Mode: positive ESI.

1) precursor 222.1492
strong (>30%): 222.1491 [C13H20NO2+ precursor] 163.0755 [C10H11O2+] 145.0649 [C10H9O+]
medium (5-30%): 91.0543 [C7H7+] 119.0856 [C9H11+] 117.0700 [C9H9+]
ID: Ion formula C13H20NO2+; adduct and structure open. (p = 1.00). Retention time: 2.4 min.

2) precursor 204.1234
strong (>30%): 141.0912 [C8H13O2+] 169.0862 [C9H13O3+] 187.0967 [C9H15O4+] 81.0702 [C6H9+] 109.0650
medium (5-30%): 127.0755 [C7H11O2+] 99.0806 123.0806 151.0755 [C9H11O2+] 95.0855
ID: Level 3: related to the [M+NH4]+ ion of gamma-Octanolactone, CCCCC1CCC(=O)O1, with +CO2 (+43.9898 Da). (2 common, 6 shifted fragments) Formula C9H14O4, [M+NH4]+. Suggests a carboxyl group added. Treat the relationship as a lead only. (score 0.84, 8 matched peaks). Retention time: 2.4 min.

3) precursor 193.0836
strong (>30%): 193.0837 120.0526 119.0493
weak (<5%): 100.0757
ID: Unknown. Retention time: 2.5 min.

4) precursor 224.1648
strong (>30%): 165.0912 [C10H13O2+] 224.1646 [C13H22NO2+ precursor] 105.0700 [C8H9+]
medium (5-30%): 91.0543 [C7H7+] 165.0550
weak (<5%): 93.0699 [C7H9+] 155.9750
ID: Ion formula C13H22NO2+; adduct and structure open. (p = 1.00). Retention time: 2.9 min.

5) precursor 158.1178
strong (>30%): 97.0649 [C6H9O+] 141.0911 [C8H13O2+]
medium (5-30%): 95.0856 [C7H11+] 125.0026 106.9920 123.0805 [C8H11O+] 97.0077 81.0701 [C6H9+]
ID: Ion formula C8H16NO2+; adduct and structure open. (p = 1.00). Retention time: 3.0 min.

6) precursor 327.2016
strong (>30%): 89.0598 [C4H9O2+ (piece *CCOCCO)] 133.0860 [C6H13O3+ (piece *CCOCCOCCO)] 98.9842
medium (5-30%): 177.1116 [C8H17O4+ (piece *CCOCCOCCOCCO)] 327.2000 [C14H31O8+ precursor] 80.9482 174.9925
ID: [M+H]+ of C14H30O8: heptaethylene glycol, OCCOCCOCCOCCOCCOCCOCCO. Likely class: Organooxygen compounds. (p = 0.95). Retention time: 3.1 min.
Possible structures for C14H30O8 [M+H]+ (probability): 0.95 heptaethylene glycol, OCCOCCOCCOCCOCCOCCOCCO; 0.05 other

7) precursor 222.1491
strong (>30%): 163.0755 [C10H11O2+] 222.1492 [C13H20NO2+ precursor]
medium (5-30%): 145.0649 [C10H9O+] 119.0857 [C9H11+] 187.0971
weak (<5%): 117.0700 [C9H9+] 115.0754 [C6H11O2+] 91.0542 [C7H7+]
ID: Ion formula C13H20NO2+; adduct and structure open. (p = 1.00). Retention time: 3.1 min.

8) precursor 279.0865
strong (>30%): 279.0873 [C14H15O6+ precursor] 219.0659 [C12H11O4+] 111.0441 [C6H7O2+] 80.9481
medium (5-30%): 221.0444 [C11H9O5+] 149.0235 [C8H5O3+] 261.0756 [C14H13O5+] 191.0705 [C11H11O3+] 147.0917 163.0757 [C10H11O2+] 149.0601 [C9H9O2+] 193.0501 [C10H9O4+] 233.0805 [C13H13O4+]
weak (<5%): 178.8942
ID: C14H15O6+; most likely C14H14O6 as [M+H]+. No structure assigned. (p = 0.93). Retention time: 3.3 min.

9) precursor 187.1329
strong (>30%): 107.0856 [C8H11+] 151.1119 [C10H15O+] 99.0442 [C5H7O2+]
medium (5-30%): 169.1225 [C10H17O2+] 109.1013 [C8H13+] 163.9405 109.0649 [C7H9O+]
weak (<5%): 93.0700 [C7H9+] 123.1168 [C9H15+]
ID: C10H19O3+; most likely C10H18O3 as [M+H]+. No structure assigned. (p = 0.91). Retention time: 3.6 min.

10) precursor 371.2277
strong (>30%): 89.0599 [C4H9O2+ (piece *CCOCCO)] 133.0861 [C6H13O3+ (piece *CCOCCOCCO)]
medium (5-30%): 177.1125 [C8H17O4+ (piece *CCOCCOCCOCCO)]
weak (<5%): 371.2270 [C16H35O9+ precursor] 87.0443 [C4H7O2+]
ID: [M+H]+ of C16H34O9: Octaethylene glycol, OCCOCCOCCOCCOCCOCCOCCOCCO. Likely class: Organooxygen compounds. (p = 0.92). Retention time: 3.6 min.
Possible structures for C16H34O9 [M+H]+ (probability): 0.92 Octaethylene glycol, OCCOCCOCCOCCOCCOCCOCCOCCO; 0.08 other

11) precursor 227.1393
strong (>30%): 100.1122 [C6H14N+] 140.0707 [C7H10NO2+] 209.1651
medium (5-30%): 141.0547 [C7H9O3+] 182.0816 [C9H12NO3+] 90.9767 123.0438 [C7H7O2+]
ID: Ion formula C11H19N2O3+; adduct and structure open. (p = 0.99). Retention time: 3.9 min.

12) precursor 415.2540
strong (>30%): 89.0598 [C4H9O2+ (piece *CCOCCO)] 133.0860 [C6H13O3+ (piece *CCOCCOCCO)]
medium (5-30%): 177.1121 [C8H17O4+ (piece *CCOCCOCCOCCO)] 80.9480 90.9767 87.0443 [C4H7O2+] 75.0743 82.9458 242.9818
weak (<5%): 115.9512 225.1563
ID: [M+H]+ of C18H38O10: Nonaethylene glycol, OCCOCCOCCOCCOCCOCCOCCOCCOCCO. Likely class: Organooxygen compounds. (p = 0.90). Retention time: 3.9 min.
Possible structures for C18H38O10 [M+H]+ (probability): 0.90 Nonaethylene glycol, OCCOCCOCCOCCOCCOCCOCCOCCOCCO; 0.10 other

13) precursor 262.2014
strong (>30%): 167.1069 [C10H15O2+] 85.0650 [C5H9O+]
medium (5-30%): 185.1174 [C10H17O3+] 149.0963 [C10H13O+] 107.0856 [C8H11+] 121.1013 [C9H13+] 109.0649 [C7H9O+] 125.0962 [C8H13O+] 139.1120 [C9H15O+] 199.1333 [C11H19O3+]
weak (<5%): 262.2029 [C13H28NO4+ precursor] 131.0859 [C10H11+] 123.0805 [C8H11O+]
ID: C13H28NO4+; most likely C13H24O4 as [M+NH4]+. No structure assigned. (p = 0.79). Retention time: 4.2 min.

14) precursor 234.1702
strong (>30%): 167.1068 [C10H15O2+] 85.0650 [C5H9O+] 217.1074
medium (5-30%): 185.1176 [C10H17O3+] 173.0810 149.0965 [C10H13O+] 107.0857 [C8H11+] 171.1212 155.0705 121.1012 [C9H13+] 109.0647 [C7H9O+] 125.0960 [C8H13O+] 111.0440 [C6H7O2+] 139.1118 [C9H15O+]
ID: C11H24NO4+; most likely C11H20O4 as [M+NH4]+. No structure assigned. (p = 0.98). Retention time: 4.2 min.

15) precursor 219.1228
strong (>30%): 129.0547 [C6H9O3+] 101.0598 [C5H9O2+] 147.0653 [C6H11O4+] 111.0442 [C6H7O2+]
medium (5-30%): 83.0493 [C5H7O+] 151.0755 [C9H11O2+] 123.0805 [C8H11O+]
ID: C10H19O5+; most likely C10H18O5 as [M+H]+. No structure assigned. (p = 0.99). Retention time: 4.3 min.

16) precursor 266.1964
strong (>30%): 115.0755 [C6H11O2+]
medium (5-30%): 97.0649 [C6H9O+] 231.1593 [C12H23O4+] 75.0444 [C3H7O2+] 117.0911 [C6H13O2+] 249.1702 [C12H25O5+] 173.1177 [C9H17O3+]
weak (<5%): 133.0861 [C6H13O3+]
ID: C12H28NO5+; most likely C12H24O5 as [M+NH4]+. No structure assigned. (p = 0.99). Retention time: 4.6 min.

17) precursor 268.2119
strong (>30%): 251.1857 [C12H27O5+] 117.0911 [C6H13O2+]
medium (5-30%): 175.1332 [C9H19O3+] 135.1013 [C6H15O3+]
ID: C12H30NO5+; most likely C12H26O5 as [M+NH4]+. No structure assigned. Likely class: Organooxygen compounds. (p = 0.99). Retention time: 4.7 min.
Possible structures for C12H26O5 [M+NH4]+ (probability): 0.22 3-[3-[3-(3-hydroxypropoxy)propoxy]propoxy]propan-1-ol, OCCCOCCCOCCCOCCCO; 0.10 CC(O)COCC(C)OC(C)COCC(C)O; 0.03 CC(O)COC(C)COCC(C)OCC(C)O; 0.65 other

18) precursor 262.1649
strong (>30%): 153.0912 [C9H13O2+] 95.0492 [C6H7O+]
medium (5-30%): 167.1071 [C10H15O2+] 107.0859 [C8H11+] 135.0806 [C9H11O+] 93.0700 [C7H9+] 195.1019 [C11H15O3+] 227.1280 [C12H19O4+] 245.1371 127.0755 [C7H11O2+] 123.0806 [C8H11O+] 111.0811 [C7H11O+] 109.0648 [C7H9O+] 101.0600 [C5H9O2+]
ID: Ion formula C12H24NO5+; adduct and structure open. (p = 1.00). Retention time: 4.7 min.

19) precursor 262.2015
strong (>30%): 135.1017 [C6H15O3+] 217.1437 [C11H21O4+] 85.0650 [C5H9O+]
medium (5-30%): 101.0598 [C5H9O2+] 117.0912 [C6H13O2+] 83.0494 [C5H7O+] 109.1014 [C8H13+] 209.1538 [C13H21O2+] 227.1650 [C13H23O3+] 81.0702 [C6H9+] 127.1120 [C8H15O+] 99.0805 [C6H11O+] 153.0914 167.1074 [C10H15O2+]
ID: C13H28NO4+; most likely C13H24O4 as [M+NH4]+. No structure assigned. (p = 0.94). Retention time: 4.8 min.

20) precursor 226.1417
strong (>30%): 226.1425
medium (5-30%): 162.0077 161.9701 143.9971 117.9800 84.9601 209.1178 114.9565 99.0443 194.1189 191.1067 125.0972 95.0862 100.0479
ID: Not annotated. Retention time: 4.9 min.

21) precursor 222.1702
strong (>30%): 103.0755 [C5H11O2+] 87.0443 [C4H7O2+]
medium (5-30%): 147.1019 [C7H15O3+] 89.0599 [C4H9O2+] 133.0861 [C6H13O3+] 129.0912 [C7H13O2+] 205.1438 [C10H21O4+] 85.0649 [C5H9O+]
ID: Ion formula C10H24NO4+; adduct and structure open. (p = 0.99). Retention time: 5.0 min.

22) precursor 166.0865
strong (>30%): 166.0865 [C9H12NO2+ precursor] 94.0289 [C5H4NO+] 148.0217
medium (5-30%): 148.0757 [C9H10NO+]
weak (<5%): 120.0813 [C8H10N+]
ID: Ion formula C9H12NO2+; adduct and structure open. (p = 0.99). Retention time: 5.3 min.
Possible structures for C9H11NO2 [M+H]+ (probability): 0.10 3-propan-2-yl-3H-pyrrolo[1,2-c][1,3]oxazol-1-one, CC(C)C1OC(=O)c2cccn21; 0.90 other

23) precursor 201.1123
strong (>30%): 95.0856 [C7H11+] 123.0805 [C8H11O+] 81.0701 [C6H9+] 151.0756 [C9H11O2+]
medium (5-30%): 141.0910 [C8H13O2+] 169.0862 [C9H13O3+] 111.0442 109.0651 [C7H9O+] 128.1435 131.9746
weak (<5%): 105.0699 [C8H9+] 99.0441 155.1069 [C9H15O2+]
ID: Level 3: related to the [M+H]+ ion of Cantharidin, CC12C(=O)OC(=O)C1(C)C1CCC2O1, with +H4 (+4.0313 Da). (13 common, 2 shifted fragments) So [M+H]+ of C10H16O4. The link is tentative. Retention time: 5.4 min.

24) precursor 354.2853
strong (>30%): 117.0911 [C6H13O2+] 309.2278 [C15H33O6+] 175.1330 [C9H19O3+]
medium (5-30%): 291.1229 193.1436 [C9H21O4+] 233.1750 115.0752 [C6H11O2+] 80.9478
weak (<5%): 214.9809 298.8792
ID: C17H40NO6+; most likely C17H36O6 as [M+NH4]+. No structure assigned. Likely class: Organooxygen compounds. (p = 0.97). Retention time: 5.6 min.
Possible structures for C17H36O6 [M+NH4]+ (probability): 0.43 CCOCC(C)OCC(C)OCC(C)OCC(C)OCC(C)O; 0.11 CCOC(C)COC(C)COC(C)COC(C)COC(C)CO; 0.03 CCOCCCOCCCOCCCOCCCOCCCO (in silico); 0.43 other

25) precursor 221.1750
strong (>30%): 87.0806 [C5H11O+]
medium (5-30%): 203.1063 90.9767 145.1224 [C8H17O2+] 175.1126 161.0958
ID: C11H25O4+; most likely C11H24O4 as [M+H]+. No structure assigned. (p = 0.97). Retention time: 5.6 min.

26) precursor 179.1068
strong (>30%): 179.1066 [C11H15O2+ precursor] 119.0857 [C9H11+] 121.0649 [C8H9O+] 161.0599 121.0760 161.0961 [C11H13O+]
medium (5-30%): 91.0542 [C7H7+] 133.0645 [C9H9O+] 137.0961 [C9H13O+] 133.1013 [C10H13+] 93.0700 [C7H9+] 105.0339 [C7H5O+] 137.1075 105.0702 [C8H9+]
ID: Ion formula C11H15O2+; adduct and structure open. (p = 1.00). Retention time: 5.6 min.

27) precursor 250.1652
strong (>30%): 161.0811 [C7H13O4+] 143.0705 111.0442 [C6H7O2+]
medium (5-30%): 115.0755 [C6H11O2+] 129.0548 [C6H9O3+]
weak (<5%): 101.0598 [C5H9O2+] 83.0493 [C5H7O+]
ID: C11H24NO5+; most likely C11H20O5 as [M+NH4]+. No structure assigned. (p = 0.99). Retention time: 5.8 min.
Possible structures for C11H20O5 [M+NH4]+ (probability): 0.11 7-(4-hydroxybutoxy)-7-oxoheptanoic acid, O=C(O)CCCCCC(=O)OCCCCO; 0.08 6-O-(4-hydroxybutyl) 1-O-methyl hexanedioate, COC(=O)CCCCC(=O)OCCCCO; 0.81 other

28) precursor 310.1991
strong (>30%): 310.1993 [C15H29NNaO4+ precursor]
medium (5-30%): 125.0599 [C7H9O2+] 229.1224 87.0444 [C4H7O2+] 115.0753 [C6H11O2+] 97.0649 [C6H9O+] 275.1272 257.1169
weak (<5%): 116.0711 [C5H10NO2+] 101.0597 [C5H9O2+] 293.1385 133.0648 [C9H9O+] 269.0238 105.0334 [C7H5O+]
ID: Ion formula C15H29NNaO4+; adduct and structure open. This ion alone may not settle the call. (p = 0.97). Retention time: 5.9 min.

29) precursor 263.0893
strong (>30%): 263.0894 [C12H16NaO5+ precursor]
medium (5-30%): 231.0631 [C11H12NaO4+] 245.0789 [C12H14NaO4+] 245.1539 217.1582 147.0806 [C10H11O+] 80.9480
weak (<5%): 161.1328 203.1435 186.1484 119.0858 [C9H11+] 115.0756 [C6H11O2+] 93.0700 [C7H9+] 217.1397
ID: Ion formula C12H16NaO5+; adduct and structure open. (p = 0.93). Retention time: 6.1 min.

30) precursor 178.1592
strong (>30%): 94.0652 [C6H8N+]
medium (5-30%): 85.1014 [C6H13+] 178.1592 [C12H20N+ precursor]
ID: C12H20N+; most likely C12H19N as [M+H]+. No structure assigned. (p = 0.98). Retention time: 6.3 min.

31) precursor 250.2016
strong (>30%): 115.0755 [C6H11O2+] 157.1225 [C9H17O2+] 233.1753 [C12H25O4+] 116.0787 99.0806 [C6H11O+] 173.0815
medium (5-30%): 81.0702 [C6H9+] 117.0911 [C6H13O2+] 233.1202 159.0656 97.0651 [C6H9O+] 101.0599 [C5H9O2+] 232.1716 163.1118
ID: C12H28NO4+; most likely C12H24O4 as [M+NH4]+. No structure assigned. (p = 0.94). Retention time: 6.4 min.

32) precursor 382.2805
strong (>30%): 115.0756 [C6H11O2+] 117.0911 [C6H13O2+]
medium (5-30%): 97.0649 [C6H9O+] 175.1336 [C9H19O3+] 173.1173 [C9H17O3+] 231.1594
weak (<5%): 80.9482
ID: C18H40NO7+; most likely C18H36O7 as [M+NH4]+. No structure assigned. Likely class: Organooxygen compounds. (p = 0.99). Retention time: 6.5 min.
Possible structures for C18H36O7 [M+NH4]+ (probability): 0.07 CC(O)COC(C)COC(C)COC(C)COC(C)COCC1CO1 (in silico); 0.04 CC(O)COC(C)COCC(C)OCC(C)OCC1COC(C)(C)O1; 0.03 CC(=O)COCC(C)OCC(C)OCC(C)OCC(C)OCC(C)O (in silico); 0.86 other

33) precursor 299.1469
strong (>30%): 299.1472 [C13H24NaO6+ precursor]
medium (5-30%): 117.0550 [C5H9O3+] 80.9479 111.0811 [C7H11O+] 165.0916 [C10H13O2+] 115.0748 [C6H11O2+] 267.1226 145.0861 [C7H13O3+] 109.0642 [C7H9O+] 140.1075 109.1014 [C8H13+]
ID: C13H24NaO6+; most likely C13H24O6 as [M+Na]+. No structure assigned. This ion alone may not settle the call. (p = 0.93). Retention time: 6.6 min.

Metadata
Source given for the study: environmental samples
Instrument: Q Exactive
This injection: material: reef water dissolved organic matter; setting: coral reef
Data set: Moorea2021 Diel PearlJam Recharge
MassIVE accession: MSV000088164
